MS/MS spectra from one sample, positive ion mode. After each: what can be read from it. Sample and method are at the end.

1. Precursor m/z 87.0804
mz[55.0544]=100 C4H7+
mz[87.0804]=63 precursor
mz[69.0700]=9 C5H9+
mz[59.0493]=4
Annotation?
C5H11O+; most likely C5H10O as [M+H]+. No structure assigned. Observed at 24.9 min.
Candidates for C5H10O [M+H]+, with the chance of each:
Pentanal, CCCCC=O 6%
2-Pentanone, CCCC(C)=O 5%
Isovaleraldehyde, CC(C)CC=O 5%
none of these 84%

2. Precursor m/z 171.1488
mz[171.1493]=100 precursor
mz[89.0708]=42 C3H9N2O+
mz[74.9308]=20
mz[72.0443]=19 C3H6NO+
mz[110.9567]=8
mz[124.9678]=7
mz[106.9568]=6
mz[142.9783]=5
mz[157.0179]=5
mz[88.9527]=4
mz[108.9412]=3
mz[83.0855]=3 C6H11+
mz[60.9577]=3
mz[57.0701]=3 C4H9+
mz[74.9733]=3
mz[124.9726]=2
mz[138.9834]=2
mz[156.9624]=2
mz[73.0284]=2
mz[87.0437]=1
mz[114.9614]=1
mz[156.9934]=1
What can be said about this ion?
C9H19N2O+; most likely C9H18N2O as [M+H]+. No structure assigned. Observed at 25.0 min.

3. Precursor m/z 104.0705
mz[56.0496]=100 C3H6N+
mz[104.0705]=25 precursor
mz[58.0652]=16 C3H8N+
mz[71.9518]=9
mz[74.0599]=8 C3H8NO+
mz[86.0599]=6 C4H8NO+
mz[57.0336]=5 C3H5O+
mz[72.0443]=3
mz[87.0677]=3
Identity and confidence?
The ion is C4H10NO2+. Observed at 25.0 min.

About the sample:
MS platform: Q Exactive HF
Extract: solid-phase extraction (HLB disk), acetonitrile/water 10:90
Method: LC-HRMS Q Exactive HF, positive mode
Material: river surface water
Setting: river, Luxembourg monitoring
Data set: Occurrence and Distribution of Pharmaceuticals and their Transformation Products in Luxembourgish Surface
